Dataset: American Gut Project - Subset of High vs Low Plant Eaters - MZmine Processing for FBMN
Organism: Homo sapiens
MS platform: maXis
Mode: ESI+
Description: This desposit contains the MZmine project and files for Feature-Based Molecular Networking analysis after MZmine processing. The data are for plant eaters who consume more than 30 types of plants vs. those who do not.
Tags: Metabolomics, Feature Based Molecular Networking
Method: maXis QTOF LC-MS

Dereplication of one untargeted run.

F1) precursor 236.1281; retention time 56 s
+++, > 30 %	190.123 [C12H16NO+] 236.128 [C13H18NO3+ (precursor)] 119.073 [C8H9N+•]
+, ≤ 10 %	172.109 191.124 120.079 157.089 218.116 137.106 118.065 [C8H8N+]
Call: C13H18NO3+; most likely C13H17NO3 as [M+H]+. No structure assigned. Class: Carboxylic acids and derivatives.
Candidates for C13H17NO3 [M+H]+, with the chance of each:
- 0.19 CC(=O)C(C)NC(Cc1ccccc1)C(=O)O (in silico)
- 0.81 something else

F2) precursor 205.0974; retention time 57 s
+++, > 30 %	188.070 [C11H10NO2+]
++, 10–30 %	146.062 205.096 [C11H13N2O2+ (precursor)] 118.066 [C8H8N+] 144.079
+, ≤ 10 %	142.066 132.080 [C9H10N+] 147.063 130.066 [C9H8N+] 170.058
Call: [M+H]+ of Tryptophan (C11H12N2O2); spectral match. c1ccc2c(CC(N)C(=O)O)c[nH]c2c1 Ambiguous: O=C(O)CNCc1c[nH]c2ccccc12 fits too. Compound class: Organoheterocyclic compounds > Indoles and derivatives.

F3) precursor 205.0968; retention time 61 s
+++, > 30 %	188.070 [C11H10NO2+] 146.059 [C9H8NO+]
++, 10–30 %	118.065 [C8H8N+] 115.053 144.083
+, ≤ 10 %	132.079 205.093 170.060 [C11H8NO+] 143.070 119.068
Call: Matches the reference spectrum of Tryptophan. Formula C11H12N2O2, ion [M+H]+, structure NC(Cc1c[nH]c2ccccc12)C(=O)O. Ambiguous: O=C(O)CNCc1c[nH]c2ccccc12 fits too. Class: Organoheterocyclic compounds > Indoles and derivatives.

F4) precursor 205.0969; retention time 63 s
+++, > 30 %	188.071 [C11H10NO2+] 146.059 [C9H8NO+]
++, 10–30 %	118.066 205.097 [C11H13N2O2+ (precursor)] 144.083
+, ≤ 10 %	143.072 91.055 [C7H7+] 170.062 147.059 159.089
Call: C11H12N2O2, seen as [M+H]+. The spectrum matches Tryptophan, NC(Cc1c[nH]c2ccccc12)C(=O)O (MSI level 2). Ambiguous: O=C(O)CNCc1c[nH]c2ccccc12 fits too. Class: Organoheterocyclic compounds / Indoles and derivatives.

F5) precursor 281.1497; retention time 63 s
+++, > 30 %	136.076 [C8H10NO+]
++, 10–30 %	165.056 279.134
+, ≤ 10 %	182.082 [C9H12NO3+] 235.104 74.977 171.053 129.066 [C5H9N2O2+] 263.208 262.120
Call: C14H21N2O4+; most likely C14H20N2O4 as [M+H]+. No structure assigned. Class: Carboxylic acids and derivatives.
Candidates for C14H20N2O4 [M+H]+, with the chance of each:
- 0.05 CCCC(N)C(=O)NC(Cc1ccc(O)cc1)C(=O)O
- 0.04 Val-Tyr, CC(C)C(N)C(=O)NC(Cc1ccc(O)cc1)C(=O)O
- 0.04 CCCC(NC(=O)C(N)Cc1ccc(O)cc1)C(=O)O (in silico)
- 0.03 CC(N)C(C)C(=O)NC(Cc1ccc(O)cc1)C(=O)O
- 0.03 Tyrosyl-Valine, CC(C)C(NC(=O)C(N)Cc1ccc(O)cc1)C(=O)O
- 0.81 something else

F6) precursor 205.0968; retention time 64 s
+++, > 30 %	188.070 [C11H10NO2+] 146.060 [C9H8NO+]
++, 10–30 %	118.065 [C8H8N+] 159.091 [C10H11N2+] 144.084
+, ≤ 10 %	130.065 [C9H8N+] 143.073 116.071 132.080 [C9H10N+] 205.095 [C11H13N2O2+ (precursor)]
Call: [M+H]+ of C11H12N2O2. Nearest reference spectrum Tryptophan, NC(Cc1c[nH]c2ccccc12)C(=O)O; the fit is partial, so an isomer is as likely. The isomer O=C(O)CNCc1c[nH]c2ccccc12 fits about as well. Compound class: Indoles and derivatives.

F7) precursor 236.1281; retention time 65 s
+++, > 30 %	190.122 [C12H16NO+] 236.128 [C13H18NO3+ (precursor)]
++, 10–30 %	119.073 [C8H9N+•]
+, ≤ 10 %	191.127 172.112 [C12H14N+] 118.066 [C8H8N+] 120.080 91.054 218.117
Call: C13H18NO3+; most likely C13H17NO3 as [M+H]+. No structure assigned. Class: Carboxylic acids and derivatives.
Candidates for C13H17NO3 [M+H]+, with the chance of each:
- 0.19 CC(=O)C(C)NC(Cc1ccccc1)C(=O)O (in silico)
- 0.81 something else

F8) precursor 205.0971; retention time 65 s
+++, > 30 %	188.071 [C11H10NO2+] 146.061 [C9H8NO+]
++, 10–30 %	144.080 [C10H10N+] 170.060 [C11H8NO+] 118.067
+, ≤ 10 %	143.075 189.074 142.065 [C10H8N+] 159.091 [C10H11N2+] 115.052
Call: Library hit: Tryptophan; C11H12N2O2; [M+H]+; NC(Cc1c[nH]c2ccccc12)C(=O)O. Could also be O=C(O)CNCc1c[nH]c2ccccc12. Class: Indoles and derivatives.

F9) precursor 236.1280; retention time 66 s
+++, > 30 %	190.123 [C12H16NO+] 236.128 [C13H18NO3+ (precursor)]
++, 10–30 %	119.072
+, ≤ 10 %	118.065 [C8H8N+] 191.126 120.080 [C8H10N+] 172.111 218.115 103.054 [C8H7+]
Call: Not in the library, but it fragments like a known compound (CC(O)CNC(Cc1ccccc1)C(=O)O) offset by +12.0000 = +C. Ion C13H18NO3+, neutral C13H17NO3. The link is tentative.

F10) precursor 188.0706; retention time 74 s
+++, > 30 %	188.070 [C11H10NO2+ (precursor)] 118.065 [C8H8N+] 146.059 [C9H8NO+] 143.071 144.080 [C10H10N+]
++, 10–30 %	142.120 142.065 [C10H8N+] 115.055 [C9H7+] 117.070 [C9H9+]
+, ≤ 10 %	100.074
Call: Composition C11H10NO2+; not identified further.

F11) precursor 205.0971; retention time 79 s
+++, > 30 %	188.070 [C11H10NO2+] 146.060 [C9H8NO+]
++, 10–30 %	118.065 [C8H8N+]
+, ≤ 10 %	144.081 [C10H10N+] 159.092 [C10H11N2+] 132.081 [C9H10N+] 143.073 205.096 [C11H13N2O2+ (precursor)] 189.074 130.065 [C9H8N+]
Call: [M+H]+, C11H12N2O2, c1ccc2c(CC(N)C(=O)O)c[nH]c2c1, Tryptophan [level 2] The isomer O=C(O)CNCc1c[nH]c2ccccc12 fits about as well. (Indoles and derivatives)

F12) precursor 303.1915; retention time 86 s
+++, > 30 %	285.180 [C14H25N2O4+] 303.191 [C14H27N2O5+ (precursor)] 126.091 [C7H12NO+] 159.114 [C7H15N2O2+] 123.044 [C7H7O2+]
++, 10–30 %	140.107 [C8H14NO+] 174.114 95.049 [C6H7O+] 267.171 [C14H23N2O3+] 98.063
Call: Ion formula probably C14H27N2O5+.

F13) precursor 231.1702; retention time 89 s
+++, > 30 %	86.097 [C5H12N+] 231.170 [C11H23N2O3+ (precursor)]
++, 10–30 %	132.105 185.166 [C10H21N2O+]
+, ≤ 10 %	84.084 101.061 144.086 166.069 117.076 128.949
Call: C11H23N2O3+; most likely C11H22N2O3 as [M+H]+. No structure assigned. Class: Carboxylic acids and derivatives.

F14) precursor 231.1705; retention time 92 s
+++, > 30 %	86.097 [C5H12N+] 231.171 [C11H23N2O3+ (precursor)]
++, 10–30 %	132.103 185.164 158.095
+, ≤ 10 %	81.073 195.139 116.068 149.063 179.973
Call: C11H23N2O3+; most likely C11H22N2O3 as [M+H]+. No structure assigned. Class: Carboxylic acids and derivatives.

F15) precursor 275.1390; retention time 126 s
+++, > 30 %	188.070 [C11H10NO2+] 146.059 144.081 [C10H10N+]
++, 10–30 %	132.081 [C9H10N+] 118.065 [C8H8N+] 275.137 [C15H19N2O3+ (precursor)] 115.052 117.055 [C5H9O3+] 189.072
+, ≤ 10 %	130.069
Call: C15H19N2O3+; most likely C15H18N2O3 as [M+H]+. No structure assigned.
Candidates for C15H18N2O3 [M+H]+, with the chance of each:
- 0.13 3-(1H-indol-3-yl)-2-(2-methylpropanamido)propanoic acid, CC(C)C(=O)NC(Cc1c[nH]c2ccccc12)C(=O)O
- 0.05 C4:0 N-Acyl Tryptophan, CCCC(=O)NC(Cc1c[nH]c2ccccc12)C(=O)O (in silico)
- 0.82 something else

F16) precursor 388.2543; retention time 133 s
+++, > 30 %	371.228 [C16H35O9+] 133.086 [C6H13O3+] 89.059 [C4H9O2+] 177.110
++, 10–30 %	253.156 372.229 283.178 [C15H25NO4+•] 87.046 126.091 386.241
Call: Composition C16H38NO9+; not identified further. Class: Organooxygen compounds.

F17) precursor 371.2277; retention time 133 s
+++, > 30 %	133.085 [C6H13O3+] 89.060 [C4H9O2+]
++, 10–30 %	371.228 [C16H35O9+ (precursor)] 177.109
+, ≤ 10 %	283.169 131.070 [C6H11O3+] 328.232 134.089 116.072 211.146
Call: Composition C16H35O9+; not identified further.

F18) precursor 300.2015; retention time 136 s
+++, > 30 %	283.175 [C12H27O7+] 89.060 [C4H9O2+] 133.086 [C6H13O3+] 156.138 [C9H18NO+] 177.112
++, 10–30 %	284.181
+, ≤ 10 %	239.148 157.140 195.125 90.064
Call: Composition C12H30NO7+; not identified further. Class: Organooxygen compounds.

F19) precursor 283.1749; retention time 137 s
+++, > 30 %	89.060 [C4H9O2+ (piece *CCOCCO)] 133.086 [C6H13O3+ (piece *CCOCCOCCO)]
++, 10–30 %	283.174 [C12H27O7+ (precursor)] 177.111
+, ≤ 10 %	138.114 239.148 137.108 195.122 [C8H19O5+ (piece *OCCOCCOCCOCCO)] 134.090 107.069
Call: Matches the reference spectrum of Hexaethylene glycol. Formula C12H26O7, ion [M+H]+, structure OCCOCCOCCOCCOCCOCCO. Regioisomers cannot be ruled out by MS2. Class: Organic oxygen compounds / Organooxygen compounds. May be an in-source fragment of F16.

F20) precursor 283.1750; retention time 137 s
+++, > 30 %	89.060 [C4H9O2+ (piece *CCOCCO)] 133.086 [C6H13O3+ (piece *CCOCCOCCO)] 283.174 [C12H27O7+ (precursor)]
++, 10–30 %	138.116 177.111
+, ≤ 10 %	137.107 239.148 [C10H23O6+] 195.123 [C8H19O5+ (piece *OCCOCCOCCOCCO)] 122.097 134.091
Call: Neutral formula C12H26O7 ([M+H]+); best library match Hexaethylene glycol, SMILES C(O)COCCOCCOCCOCCOCCO. Belongs to Organic oxygen compounds / Organooxygen compounds. May be an in-source fragment of F16.

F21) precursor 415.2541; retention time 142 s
+++, > 30 %	133.086 [C6H13O3+ (piece *CCOCCOCCO)] 89.060 [C4H9O2+ (piece *CCOCCO)] 177.112 [C8H17O4+ (piece *CCOCCOCCOCCO)]
++, 10–30 %	415.256 [C18H39O10+ (precursor)]
+, ≤ 10 %	327.200 134.090 221.136 135.066 88.075 178.115
Call: [M+H]+, C18H38O10, OCCOCCOCCOCCOCCOCCOCCOCCOCCO, Nonaethylene glycol [level 2]. Compound class: Organooxygen compounds.

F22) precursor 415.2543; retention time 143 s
+++, > 30 %	89.060 [C4H9O2+ (piece *CCOCCO)] 133.086 [C6H13O3+ (piece *CCOCCOCCO)] 177.112 [C8H17O4+ (piece *CCOCCOCCOCCO)]
++, 10–30 %	415.254 [C18H39O10+ (precursor)]
+, ≤ 10 %	221.140 [C10H21O5+ (piece *CCOCCOCCOCCOCCO)] 134.089 371.227 [C16H35O9+] 327.202 [C14H31O8+ (piece *OCCOCCOCCOCCOCCOCCOCCO)] 87.045 [C4H7O2+] 107.071 [C4H11O3+ (piece *OCCOCCO)]
Call: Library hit: Nonaethylene glycol; C18H38O10; [M+H]+; OCCOCCOCCOCCOCCOCCOCCOCCOCCO. Belongs to Organic oxygen compounds > Organooxygen compounds.

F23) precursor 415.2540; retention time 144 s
+++, > 30 %	89.060 [C4H9O2+ (piece *CCOCCO)] 133.086 [C6H13O3+ (piece *CCOCCOCCO)] 177.112 [C8H17O4+ (piece *CCOCCOCCOCCO)]
++, 10–30 %	415.255 [C18H39O10+ (precursor)]
+, ≤ 10 %	221.138 [C10H21O5+ (piece *CCOCCOCCOCCOCCO)] 134.090 131.069 87.044 [C4H7O2+] 371.227 [C16H35O9+] 178.116
Call: [M+H]+, C18H38O10, OCCOCCOCCOCCOCCOCCOCCOCCOCCO, Nonaethylene glycol [level 2] No standard was run, so an isomer is possible. Belongs to Organic oxygen compounds > Organooxygen compounds.

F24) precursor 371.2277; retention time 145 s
+++, > 30 %	89.060 [C4H9O2+] 133.086 [C6H13O3+] 177.112 [C8H17O4+]
++, 10–30 %	371.227 [C16H35O9+ (precursor)]
+, ≤ 10 %	134.089 327.202 [C14H31O8+] 221.138 [C10H21O5+] 107.070 [C4H11O3+] 87.045 [C4H7O2+] 90.063
Call: Composition C16H35O9+; not identified further. Class: Organooxygen compounds.

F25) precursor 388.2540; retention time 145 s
+++, > 30 %	371.227 [C16H35O9+] 133.086 [C6H13O3+ (piece *CCOCCOCCO)] 89.060 [C4H9O2+ (piece *CCOCCO)] 177.112 [C8H17O4+ (piece *CCOCCOCCOCCO)]
++, 10–30 %	372.232 221.137
+, ≤ 10 %	283.175 [C12H27O7+ (piece *OCCOCCOCCOCCOCCOCCO)] 134.089 327.201 [C14H31O8+ (piece *OCCOCCOCCOCCOCCOCCOCCO)] 178.115
Call: Octaethylene glycol, OCCOCCOCCOCCOCCOCCOCCOCCO; C16H34O9, [M+NH4]+. No standard was run. Class: Organooxygen compounds.
Candidates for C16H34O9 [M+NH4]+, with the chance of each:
- 0.91 Octaethylene glycol, OCCOCCOCCOCCOCCOCCOCCOCCO
- 0.09 something else

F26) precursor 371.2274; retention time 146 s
+++, > 30 %	89.060 [C4H9O2+] 133.086 [C6H13O3+] 177.112 [C8H17O4+]
++, 10–30 %	371.227 [C16H35O9+ (precursor)]
+, ≤ 10 %	134.089 327.201 [C14H31O8+] 221.138 [C10H21O5+] 90.063 283.175 [C12H27O7+] 178.115
Call: Composition C16H35O9+; not identified further. Class: Organooxygen compounds.

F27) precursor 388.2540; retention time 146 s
+++, > 30 %	371.227 [C16H35O9+] 133.086 [C6H13O3+ (piece *CCOCCOCCO)] 89.060 [C4H9O2+ (piece *CCOCCO)] 177.112 [C8H17O4+ (piece *CCOCCOCCOCCO)]
++, 10–30 %	372.231 221.139
+, ≤ 10 %	327.200 [C14H31O8+ (piece *OCCOCCOCCOCCOCCOCCOCCO)] 283.172 134.089 90.064
Call: Octaethylene glycol, OCCOCCOCCOCCOCCOCCOCCOCCO; C16H34O9, [M+NH4]+. No standard was run. Class: Organooxygen compounds.
Candidates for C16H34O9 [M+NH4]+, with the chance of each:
- 0.91 Octaethylene glycol, OCCOCCOCCOCCOCCOCCOCCOCCO
- 0.09 something else

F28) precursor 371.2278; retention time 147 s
+++, > 30 %	89.060 [C4H9O2+] 133.086 [C6H13O3+] 177.112 [C8H17O4+]
++, 10–30 %	371.227 [C16H35O9+ (precursor)]
+, ≤ 10 %	134.089 283.174 [C12H27O7+] 221.138 [C10H21O5+] 327.200 [C14H31O8+] 90.063 107.071
Call: Composition C16H35O9+; not identified further. Class: Organooxygen compounds.

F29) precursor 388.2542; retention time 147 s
+++, > 30 %	371.228 [C16H35O9+] 133.086 [C6H13O3+ (piece *CCOCCOCCO)] 89.060 [C4H9O2+ (piece *CCOCCO)] 177.112 [C8H17O4+ (piece *CCOCCOCCOCCO)]
++, 10–30 %	372.231
+, ≤ 10 %	327.203 [C14H31O8+ (piece *OCCOCCOCCOCCOCCOCCOCCO)] 221.137 103.039 [C4H7O3+] 134.089 283.175 [C12H27O7+ (piece *OCCOCCOCCOCCOCCOCCO)]
Call: Octaethylene glycol, OCCOCCOCCOCCOCCOCCOCCOCCO; C16H34O9, [M+NH4]+. No standard was run. Class: Organooxygen compounds.
Candidates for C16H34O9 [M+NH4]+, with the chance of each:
- 0.90 Octaethylene glycol, OCCOCCOCCOCCOCCOCCOCCOCCO
- 0.10 something else

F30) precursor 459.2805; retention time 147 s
+++, > 30 %	89.060 [C4H9O2+] 133.086 [C6H13O3+] 177.112 [C8H17O4+]
++, 10–30 %	459.279 [C20H43O11+ (precursor)]
+, ≤ 10 %	87.045 [C4H7O2+] 134.089 221.140 90.063 88.075 371.228 [C16H35O9+]
Call: Level 3: C20H42O11 | [M+H]+ | decaethylene glycol or isomer | O(CCOCCOCCOCCO)CCOCCOCCOCCOCCOCCO. Belongs to Organooxygen compounds.

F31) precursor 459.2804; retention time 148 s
+++, > 30 %	89.060 [C4H9O2+] 133.086 [C6H13O3+] 177.112 [C8H17O4+]
++, 10–30 %	459.283 [C20H43O11+ (precursor)]
+, ≤ 10 %	221.138 [C10H21O5+] 131.068 87.045 [C4H7O2+] 134.088 88.076 415.258
Call: [M+H]+ of C20H42O11. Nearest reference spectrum decaethylene glycol, OCCOCCOCCOCCOCCOCCOCCOCCOCCOCCO; the fit is partial, so an isomer is as likely. Compound class: Organooxygen compounds.

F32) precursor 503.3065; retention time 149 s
+++, > 30 %	89.060 [C4H9O2+ (piece *CCOCCO)] 133.086 [C6H13O3+ (piece *CCOCCOCCO)] 177.112 [C8H17O4+ (piece *CCOCCOCCOCCO)]
++, 10–30 %	503.307 [C22H47O12+ (precursor)]
+, ≤ 10 %	221.138 [C10H21O5+ (piece *CCOCCOCCOCCOCCO)] 87.044 [C4H7O2+] 415.253 134.090 131.070 [C6H11O3+] 88.077
Call: Putatively undecaethylene glycol (C22H46O12, [M+H]+): OCCOCCOCCOCCOCCOCCOCCOCCOCCOCCOCCO. (Organooxygen compounds)

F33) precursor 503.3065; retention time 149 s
+++, > 30 %	89.060 [C4H9O2+ (piece *CCOCCO)] 133.086 [C6H13O3+ (piece *CCOCCOCCO)] 177.112 [C8H17O4+ (piece *CCOCCOCCOCCO)]
++, 10–30 %	503.309 [C22H47O12+ (precursor)]
+, ≤ 10 %	87.044 [C4H7O2+] 221.138 [C10H21O5+ (piece *CCOCCOCCOCCOCCO)] 131.070 [C6H11O3+] 88.076 415.258 90.064
Call: C22H46O12, seen as [M+H]+. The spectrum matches undecaethylene glycol, OCCOCCOCCOCCOCCOCCOCCOCCOCCOCCOCCO (MSI level 2). Belongs to Organic oxygen compounds > Organooxygen compounds.

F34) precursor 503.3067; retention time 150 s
+++, > 30 %	89.060 [C4H9O2+ (piece *CCOCCO)] 133.086 [C6H13O3+ (piece *CCOCCOCCO)] 177.112 [C8H17O4+ (piece *CCOCCOCCOCCO)]
+, ≤ 10 %	87.044 [C4H7O2+] 503.306 [C22H47O12+ (precursor)] 131.070 [C6H11O3+] 221.137 134.089 90.064 415.254
Call: undecaethylene glycol, C22H46O12, [M+H]+, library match (level 2). SMILES OCCOCCOCCOCCOCCOCCOCCOCCOCCOCCOCCO. Class: Organic oxygen compounds / Organooxygen compounds.

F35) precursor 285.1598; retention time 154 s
+++, > 30 %	285.159 [C17H21N2O2+ (precursor)] 137.107 [C8H13N2+] 103.055 [C8H7+] 131.049 [C9H7O+]
++, 10–30 %	107.050 [C7H7O+] 79.055 [C6H7+] 149.060 [C9H9O2+]
+, ≤ 10 %	138.111 132.052 104.058
Call: Composition C17H21N2O2+; not identified further.

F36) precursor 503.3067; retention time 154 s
+++, > 30 %	89.060 [C4H9O2+ (piece *CCOCCO)] 133.086 [C6H13O3+ (piece *CCOCCOCCO)] 177.112 [C8H17O4+ (piece *CCOCCOCCOCCO)]
++, 10–30 %	503.307 [C22H47O12+ (precursor)]
+, ≤ 10 %	87.045 [C4H7O2+] 221.138 [C10H21O5+ (piece *CCOCCOCCOCCOCCO)] 131.070 [C6H11O3+] 134.089 90.064 175.096 [C8H15O4+]
Call: Neutral formula C22H46O12 ([M+H]+); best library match undecaethylene glycol, SMILES O(CCOCCOCCO)CCOCCOCCOCCOCCOCCOCCOCCO. (Organic oxygen compounds > Organooxygen compounds)

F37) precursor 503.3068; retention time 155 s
+++, > 30 %	89.060 [C4H9O2+ (piece *CCOCCO)] 133.086 [C6H13O3+ (piece *CCOCCOCCO)] 177.112 [C8H17O4+ (piece *CCOCCOCCOCCO)]
+, ≤ 10 %	503.306 [C22H47O12+ (precursor)] 87.045 [C4H7O2+] 221.139 [C10H21O5+ (piece *CCOCCOCCOCCOCCO)] 131.071 [C6H11O3+] 134.090 107.070 [C4H11O3+ (piece *OCCOCCO)] 175.095
Call: Neutral formula C22H46O12 ([M+H]+); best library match undecaethylene glycol, SMILES OCCOCCOCCOCCOCCOCCOCCOCCOCCOCCOCCO. Belongs to Organic oxygen compounds > Organooxygen compounds.

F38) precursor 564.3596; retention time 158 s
+++, > 30 %	133.086 [C6H13O3+] 547.333 [C24H51O13+] 89.060 [C4H9O2+] 177.112 [C8H17O4+] 564.362 [C24H54NO13+ (precursor)]
++, 10–30 %	221.138 [C10H21O5+] 103.040 87.044 [C4H7O2+] 265.165 [C12H25O6+] 548.336
Call: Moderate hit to dodecaethylene glycol, OCCOCCOCCOCCOCCOCCOCCOCCOCCOCCOCCOCCO; C24H50O13 as [M+NH4]+. The formula is firmer than the structure. (Organooxygen compounds)
